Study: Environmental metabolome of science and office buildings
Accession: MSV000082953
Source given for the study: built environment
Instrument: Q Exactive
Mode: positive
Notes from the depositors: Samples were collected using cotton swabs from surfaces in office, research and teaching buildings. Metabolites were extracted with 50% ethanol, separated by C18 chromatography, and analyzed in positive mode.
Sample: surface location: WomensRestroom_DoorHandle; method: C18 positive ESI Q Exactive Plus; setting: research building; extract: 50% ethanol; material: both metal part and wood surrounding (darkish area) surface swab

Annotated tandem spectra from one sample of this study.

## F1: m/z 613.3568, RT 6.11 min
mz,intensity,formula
55.0545,14,C4H7+
67.0544,12,C5H7+
81.0698,19,C6H9+
83.0854,16,C6H11+
93.0699,13,C7H9+
95.0854,21,C7H11+
97.1012,31,C7H13+
107.0854,26,C8H11+
109.1011,16,C8H13+
121.1011,10,C9H13+
125.0960,55,C8H13O+
133.1011,14,C10H13+
135.1168,18,C10H15+
145.1010,12,C11H13+
163.1115,29,C11H15O+
189.1120,42,C9H17O4+
227.1274,100,C12H19O4+
369.2270,30,C20H33O6+
387.2379,22,C20H35O7+
425.2542,16,C23H37O7+
453.2473,17,C24H37O8+
595.3410,16,
Annotation: Likely formula C32H52O11 ([M+H]+, ion C32H53O11+). Confidence 0.92.

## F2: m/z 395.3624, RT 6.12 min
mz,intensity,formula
57.0703,3,C4H9+
69.0700,2,C5H9+
71.0856,3,C5H11+
81.0698,4,C6H9+
83.0855,2,C6H11+
85.0646,2,C5H9O+
93.0697,3,C7H9+
95.0853,4,C7H11+
97.1013,2,C7H13+
107.0854,4,C8H11+
109.1015,3,C8H13+
121.1013,2,C9H13+
125.0959,5,C8H13O+
180.1743,4,C12H22N+
197.2011,51,C12H25N2+
198.1854,4,C12H24NO+
198.2048,4,
377.3521,34,C24H45N2O+
378.3552,7,
395.3625,100,precursor
Annotation: Tentative composition C24H47N2O2+. Confidence 0.83.

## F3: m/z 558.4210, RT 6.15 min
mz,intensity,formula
57.0701,16,C4H9+
71.0855,34,C5H11+
73.0648,8,C4H9O+
85.1011,22,C6H13+
87.0440,6,C4H7O2+
89.0596,100,C4H9O2+
117.0909,8,C6H13O2+
125.0960,5,C8H13O+
130.0862,5,
133.0858,55,C6H13O3+
177.1121,19,C8H17O4+
215.2002,11,C13H27O2+
259.2266,6,C15H31O3+
415.2537,4,C18H39O10+
541.3959,9,
558.4219,4,precursor
Annotation: Composition C27H60NO10+; not identified further. Confidence 1.00.

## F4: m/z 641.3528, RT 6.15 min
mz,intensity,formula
67.0543,5,C5H7+
83.0854,8,C6H11+
93.0698,6,C7H9+
95.0854,8,C7H11+
97.1011,18,C7H13+
107.0854,11,C8H11+
125.0960,31,C8H13O+
135.1167,13,C10H15+
145.1011,6,C11H13+
153.0909,7,C9H13O2+
163.1115,22,C11H15O+
171.1014,6,C9H15O3+
181.1222,7,C11H17O2+
189.1120,33,C9H17O4+
227.1275,100,C12H19O4+
228.1309,7,
245.1373,6,C12H21O5+
397.2216,29,C21H33O7+
415.2322,14,C21H35O8+
453.2475,23,C24H37O8+
623.3398,14,
641.3584,5,precursor
Annotation: Composition C33H53O12+; not identified further. Confidence 0.94.

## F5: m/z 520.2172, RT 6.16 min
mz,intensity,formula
99.0440,5,C5H7O2+
105.0334,11,C7H5O+
149.0595,100,C9H9O2+
150.0629,5,
184.0732,51,C9H12O4+•
193.0858,16,C11H13O3+
293.1016,4,C15H17O6+
337.1278,5,C17H21O7+
Annotation: Formula only (level 4): C26H30O10, [M+NH4]+.

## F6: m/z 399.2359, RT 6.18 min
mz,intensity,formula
55.0545,20,C4H7+
57.0701,8,C4H9+
67.0543,58,C5H7+
69.0698,8,C5H9+
81.0698,19,C6H9+
83.0854,29,C6H11+
93.0697,10,C7H9+
95.0854,13,C7H11+
97.1011,59,C7H13+
107.0854,19,C8H11+
109.1011,97,C8H13+
111.0802,9,C7H11O+
119.0854,10,C9H11+
125.0960,74,C8H13O+
135.0803,7,C9H11O+
155.1063,8,C9H15O2+
171.1014,10,C9H15O3+
173.1172,27,C9H17O3+
189.1119,64,C9H17O4+
199.0725,8,
227.1273,33,C12H19O4+
399.2375,100,precursor
Annotation: Composition C21H35O7+; not identified further. Possibly formed in the source. Confidence 0.94.

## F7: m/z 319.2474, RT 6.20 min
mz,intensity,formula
55.0545,5,C4H7+
57.0701,22,C4H9+
67.0543,4,C5H7+
71.0491,28,C4H7O+
71.0855,15,C5H11+
81.0699,6,C6H9+
83.0491,23,C5H7O+
83.0854,6,C6H11+
85.1011,12,C6H13+
95.0855,17,C7H11+
101.0597,28,C5H9O2+
109.1011,12,C8H13+
119.0702,14,C5H11O3+
137.0807,6,C5H13O4+
183.1743,13,C12H23O+
301.2371,100,C17H33O4+
302.2405,9,
Annotation: Likely formula C17H34O5 ([M+H]+, ion C17H35O5+). Confidence 1.00.
Ranked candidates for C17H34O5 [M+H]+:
[3-hydroxy-2,2-bis(hydroxymethyl)propyl] dodecanoate, CCCCCCCCCCCC(=O)OCC(CO)(CO)CO (0.33)
something else (0.67)

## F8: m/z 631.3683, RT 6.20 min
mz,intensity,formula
83.0854,15,C6H11+
89.0596,13,C4H9O2+
97.1011,45,C7H13+
107.0854,20,C8H11+
125.0959,68,C8H13O+
135.1167,29,C10H15+
153.0908,26,C9H13O2+
153.1271,22,C10H17O+
171.1014,13,C9H15O3+
189.1120,74,C9H17O4+
199.1691,75,C12H23O2+
200.1725,13,
217.1431,37,C11H21O4+
227.1274,100,C12H19O4+
255.1586,51,C14H23O4+
397.2218,25,C21H33O7+
415.2322,37,C21H35O8+
425.2528,56,C23H37O7+
443.2633,42,C23H39O8+
577.3354,12,C32H49O9+
595.3459,24,C32H51O10+
613.3561,19,C32H53O11+
Annotation: Composition C32H55O12+; not identified further. Confidence 0.99.

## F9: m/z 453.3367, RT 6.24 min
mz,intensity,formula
55.0546,9,C4H7+
67.0544,8,C5H7+
69.0700,9,C5H9+
71.0856,9,C5H11+
81.0698,16,C6H9+
83.0855,11,C6H11+
89.0597,8,
93.0699,11,C7H9+
95.0855,17,C7H11+
97.1012,10,C7H13+
98.9842,17,
107.0855,13,C8H11+
109.1011,16,C8H13+
119.0855,11,C9H11+
121.1012,13,C9H13+
125.0959,11,C8H13O+
133.1009,9,C10H13+
135.1169,9,C10H15+
199.1691,33,C12H23O2+
255.2317,28,C16H31O2+
435.3265,26,C30H43O2+
453.3367,100,precursor
Annotation: Composition C30H45O3+; not identified further. Confidence 0.93.

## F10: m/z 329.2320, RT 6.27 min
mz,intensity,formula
55.0545,24,C4H7+
57.0702,8,C4H9+
67.0543,18,C5H7+
69.0700,14,C5H9+
81.0698,29,C6H9+
83.0491,17,C5H7O+
83.0854,23,C6H11+
95.0855,54,C7H11+
97.1010,10,C7H13+
101.0597,78,C5H9O2+
107.0855,8,C8H11+
109.1011,41,C8H13+
111.0440,84,C6H7O2+
121.1009,13,C9H13+
123.1172,9,C9H15+
129.0545,100,C6H9O3+
147.0650,54,C6H11O4+
149.0598,9,C9H9O2+
163.0750,10,C10H11O2+
268.2631,16,
293.2108,10,C18H29O3+
311.2257,9,
Annotation: Composition C18H33O5+; not identified further. Confidence 0.98.

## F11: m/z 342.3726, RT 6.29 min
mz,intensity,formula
55.0545,5,C4H7+
57.0701,2,C4H9+
69.0699,6,C5H9+
83.0854,15,C6H11+
97.1011,7,C7H13+
105.0334,2,
163.0751,3,
186.2214,28,C12H28N+
187.2250,2,
342.3724,100,precursor
Annotation: Composition C22H48NO+; not identified further. Confidence 0.99.

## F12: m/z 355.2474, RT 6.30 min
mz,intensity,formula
55.0545,24,C4H7+
57.0701,8,C4H9+
69.0699,14,C5H9+
81.0698,11,C6H9+
83.0490,26,C5H7O+
83.0854,11,C6H11+
95.0854,14,C7H11+
97.1011,9,C7H13+
101.0596,100,C5H9O2+
107.0854,7,C8H11+
109.1011,12,C8H13+
111.0439,100,C6H7O2+
121.1011,12,C9H13+
125.0960,6,
129.0544,66,C6H9O3+
135.1167,14,C10H15+
139.1116,6,
147.0650,33,C6H11O4+
149.1321,7,C11H17+
191.1792,28,C14H23+
209.1897,25,C14H25O+
227.2002,10,
Annotation: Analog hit: 6,15-diketo-13,14-dihydroprostaglandinf1alpha | CCCCCC(=O)CCC1C(O)CC(O)C1CC(=O)CCCCC(=O)O | [M+H-H2O]+ | delta +2.0157 | +H2. Ion formula C20H35O5+. The link is tentative.

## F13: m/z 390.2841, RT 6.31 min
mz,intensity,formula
55.0545,6,C4H7+
57.0701,14,C4H9+
71.0855,19,C5H11+
83.0490,5,C5H7O+
83.0854,4,C6H11+
95.0853,6,C7H11+
101.0596,31,C5H9O2+
109.1010,4,C8H13+
111.0439,36,C6H7O2+
129.0544,33,C6H9O3+
135.1167,5,C10H15+
147.0650,26,C6H11O4+
149.0232,100,C8H5O3+
167.0336,13,C8H7O4+
191.1792,15,C14H23+
209.1898,17,C14H25O+
227.2002,29,C14H27O2+
337.2360,5,C20H33O4+
355.2483,7,C20H35O5+
Annotation: Likely formula C20H36O6 ([M+NH4]+, ion C20H40NO6+). Confidence 1.00.

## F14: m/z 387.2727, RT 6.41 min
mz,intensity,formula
55.0545,14,C4H7+
67.0543,13,C5H7+
69.0699,18,C5H9+
81.0699,24,C6H9+
83.0854,26,C6H11+
93.0699,14,C7H9+
95.0855,17,C7H11+
97.1011,47,C7H13+
107.0854,23,C8H11+
121.1011,23,C9H13+
125.0960,68,C8H13O+
135.1168,25,C10H15+
139.1117,32,C9H15O+
153.0906,11,
153.1273,16,C10H17O+
171.1017,11,
189.1120,100,C9H17O4+
203.1276,53,C10H19O4+
217.1432,40,C11H21O4+
245.1746,11,
269.2466,17,
345.1801,16,
Annotation: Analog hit: 16-hydroxypalmitic acid | O=C(O)CCCCCCCCCCCCCCCO | [M+H-H2O]+ | delta +132.0423 | +C5H8O4. That gives C21H39O6+. The link is tentative.

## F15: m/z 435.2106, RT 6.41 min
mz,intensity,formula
95.0855,4,C7H11+
109.1013,4,C8H13+
115.0753,25,C6H11O2+
146.9816,26,C2H5NaO4P+
203.0443,7,C6H13NaO4P+
221.0546,10,C6H15NaO5P+
321.1432,100,C12H27NaO6P+
322.1467,7,
435.2153,10,precursor
Annotation: Likely formula C18H37O8P ([M+Na]+, ion C18H37NaO8P+). Confidence 0.94.
Ranked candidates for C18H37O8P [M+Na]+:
bis(2-butoxyethyl) 2-(4-oxobutoxy)ethyl phosphate, CCCCOCCOP(=O)(OCCOCCCC)OCCOCCCC=O (0.11)
CCCCOCCOP(=O)(OCCOCCCC)OCCOC(=O)CCC (in silico) (0.08)
CCCCOCCOP(=O)(OCCOCCCC)OCCOC(=O)C(C)C (in silico) (0.03)
something else (0.78)

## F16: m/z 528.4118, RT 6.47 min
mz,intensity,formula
57.0702,33,C4H9+
59.0494,9,C3H7O+
71.0855,41,C5H11+
81.0699,9,C6H9+
83.0854,10,C6H11+
85.1011,17,C6H13+
87.0441,7,C4H7O2+
89.0596,100,C4H9O2+
93.0700,6,C7H9+
95.0853,8,C7H11+
97.1012,7,C7H13+
99.0438,6,C5H7O2+
107.0854,7,C8H11+
109.1012,8,C8H13+
121.1009,5,C9H13+
125.0961,11,C8H13O+
133.0859,57,C6H13O3+
177.1118,21,C8H17O4+
189.1116,6,C9H17O4+
283.1743,6,C12H27O7+
371.2272,13,C16H35O9+
511.3893,9,
Annotation: Likely formula C26H54O9 ([M+NH4]+, ion C26H58NO9+). Confidence 0.94.
Ranked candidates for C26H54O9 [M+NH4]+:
CCCCCCCCOCC(C)OCC(C)OCCOCCOCCOCCOCCOCCO (in silico) (0.11)
CCCCCCCCCCOCCOCCOCCOCCOCCOCCOCCOCCO (0.03)
CCCCC(CC)COCC(C)OCC(C)OCCOCCOCCOCCOCCOCCO (in silico) (0.03)
something else (0.83)

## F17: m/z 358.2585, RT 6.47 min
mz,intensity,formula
57.0701,11,
69.0699,7,
71.0855,11,
81.0698,8,C6H9+
83.0855,7,C6H11+
84.0443,37,C4H6NO+
85.1011,8,C6H13+
95.0854,13,C7H11+
97.1012,7,C7H13+
102.0549,30,C4H8NO2+
109.1011,7,C8H13+
125.0961,4,
130.0498,88,C5H8NO3+
148.0603,100,C5H10NO4+
296.2942,14,
297.2975,5,
Annotation: [M+H]+ of C19H35NO5; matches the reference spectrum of C(CC(=O)O)C(NC(=O)CCCCCCCCCCCCC)C(=O)O. Branching and double-bond position are not determined by this spectrum.

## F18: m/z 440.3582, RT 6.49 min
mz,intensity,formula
57.0701,18,C4H9+
71.0855,24,C5H11+
83.0855,4,C6H11+
85.1011,19,C6H13+
89.0596,100,C4H9O2+
130.0863,5,
133.0858,55,C6H13O3+
142.9385,5,
177.1120,20,C8H17O4+
195.1226,4,C8H19O5+
283.1748,32,C12H27O7+
399.1782,43,
400.1812,5,
423.3313,18,C22H47O7+
Annotation: Likely formula C22H46O7 ([M+NH4]+, ion C22H50NO7+). Likely class: Organooxygen compounds. Confidence 0.95.
Ranked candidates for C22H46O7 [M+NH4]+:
CCCCCCCCCCOCCOCCOCCOCCOCCOCCO (0.45)
CC(C)CCCCCCCOCCOCCOCCOCCOCCOCCO (0.06)
something else (0.49)

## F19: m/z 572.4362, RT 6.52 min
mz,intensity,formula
57.0701,19,C4H9+
71.0855,24,C5H11+
73.0648,8,C4H9O+
83.0854,4,C6H11+
85.1011,27,C6H13+
87.0440,6,C4H7O2+
89.0596,100,C4H9O2+
117.0909,7,C6H13O2+
130.0862,6,
133.0858,57,C6H13O3+
141.1636,4,C10H21+
177.1120,22,C8H17O4+
229.2159,9,C14H29O2+
273.2425,6,C16H33O3+
415.2538,5,C18H39O10+
555.4089,11,C28H59O10+
572.4407,5,precursor
Annotation: Composition C28H62NO10+; not identified further. Confidence 1.00.

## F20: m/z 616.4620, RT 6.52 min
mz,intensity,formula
57.0701,22,C4H9+
71.0855,24,C5H11+
73.0647,7,C4H9O+
83.0856,5,C6H11+
85.1011,26,C6H13+
87.0440,8,C4H7O2+
89.0596,100,C4H9O2+
95.0854,4,C7H11+
107.0855,5,C8H11+
117.0909,7,C6H13O2+
125.0962,5,C8H13O+
130.0862,6,
133.0858,53,C6H13O3+
177.1121,19,C8H17O4+
227.1273,5,C12H19O4+
229.2164,7,C14H29O2+
273.2420,6,C16H33O3+
599.4393,8,
616.4702,4,
Annotation: Composition C30H66NO11+; not identified further. Confidence 0.99.

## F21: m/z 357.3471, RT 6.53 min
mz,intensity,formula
296.2944,100,C19H38NO+
297.2978,13,
357.3466,14,precursor
Annotation: Likely formula C21H44N2O2 ([M+H]+, ion C21H45N2O2+). Confidence 0.90.
Ranked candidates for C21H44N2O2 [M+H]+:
3-(hexadecanoylamino)-N,N-dimethylpropan-1-amine oxide, CCCCCCCCCCCCCCCC(=O)NCCC[N+](C)(C)[O-] (0.43)
N-[3-(2-hydroxyethylamino)propyl]hexadecanamide, CCCCCCCCCCCCCCCC(=O)NCCCNCCO (0.03)
something else (0.54)

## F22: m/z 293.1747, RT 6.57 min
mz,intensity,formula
57.0701,13,C4H9+
71.0855,26,C5H11+
81.0699,13,C6H9+
85.1011,12,C6H13+
93.0701,7,C7H9+
95.0492,9,C6H7O+
95.0855,11,C7H11+
99.0801,7,C6H11O+
105.0698,7,C8H9+
107.0855,10,C8H11+
109.0647,7,C7H9O+
109.1011,9,C8H13+
119.0850,6,C9H11+
121.1012,8,C9H13+
123.0802,11,C8H11O+
133.1011,7,C10H13+
135.1168,7,C10H15+
149.0231,100,C8H5O3+
149.0959,9,C10H13O+
151.1116,19,C10H15O+
275.2003,13,
293.1760,6,precursor
Annotation: Likely formula C17H24O4 ([M+H]+, ion C17H25O4+). Confidence 0.97.

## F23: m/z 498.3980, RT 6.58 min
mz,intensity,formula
57.0701,19,C4H9+
59.0494,100,C3H7O+
67.0544,4,C5H7+
71.0854,8,C5H11+
81.0698,7,C6H9+
83.0854,5,C6H11+
85.1013,6,C6H13+
89.0596,13,C4H9O2+
95.0854,10,C7H11+
97.1010,6,C7H13+
103.0389,8,C4H7O3+
107.0853,4,C8H11+
109.1010,5,C8H13+
115.1117,20,C7H15O+
117.0908,9,C6H13O2+
121.1013,5,C9H13+
125.0959,6,C8H13O+
133.0860,6,C6H13O3+
173.1535,28,C10H21O2+
Annotation: Likely formula C25H52O8 ([M+NH4]+, ion C25H56NO8+). Confidence 0.96.
Ranked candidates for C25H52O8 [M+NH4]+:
CCCCOCC(C)OCC(C)OCC(C)OCC(C)OCC(C)OCC(C)OCC(C)O (0.15)
something else (0.85)

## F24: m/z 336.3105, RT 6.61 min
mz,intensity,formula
57.0701,28,C4H9+
71.0855,27,C5H11+
85.1011,19,C6H13+
89.0596,100,
107.0702,7,C4H11O3+
130.0862,5,
133.0858,26,
151.0963,66,C6H15O4+
319.2841,23,C18H39O4+
Annotation: [M+NH4]+ of C18H38O4: Triethylene Glycol Monododecyl Ether, CCCCCCCCCCCCOCCOCCOCCO, or an isomer much like it. Likely class: Organooxygen compounds. Confidence 0.92.
Ranked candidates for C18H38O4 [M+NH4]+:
Triethylene Glycol Monododecyl Ether, CCCCCCCCCCCCOCCOCCOCCO (0.35)
2-[2-[2-(10-methylundecoxy)ethoxy]ethoxy]ethanol, CC(C)CCCCCCCCCOCCOCCOCCO (0.06)
2-[2-[2-(3-methylundecoxy)ethoxy]ethoxy]ethanol, CCCCCCCCC(C)CCOCCOCCOCCO (0.05)
2-[2-[2-(9-methylundecoxy)ethoxy]ethoxy]ethanol, CCC(C)CCCCCCCCOCCOCCOCCO (0.04)
2-[2-[2-(5-methylundecoxy)ethoxy]ethoxy]ethanol, CCCCCCC(C)CCCCOCCOCCOCCO (0.03)
something else (0.47)

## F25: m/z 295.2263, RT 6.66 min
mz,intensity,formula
67.0543,18,C5H7+
69.0699,15,C5H9+
71.0855,51,C5H11+
79.0542,18,C6H7+
81.0699,39,C6H9+
83.0855,15,C6H11+
91.0541,11,C7H7+
93.0698,38,C7H9+
95.0855,31,C7H11+
99.0804,49,C6H11O+
107.0854,26,C8H11+
109.1011,16,C8H13+
119.0855,12,C9H11+
121.1011,34,C9H13+
133.1010,12,C10H13+
135.1167,42,C10H15+
149.1322,16,C11H17+
151.1116,16,C10H15O+
161.1322,16,C12H17+
179.1429,100,C12H19O+
277.2159,48,C18H29O2+
295.2295,10,precursor
Annotation: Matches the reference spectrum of FA 18:3;O: C18H30O3, ion [M+H]+.
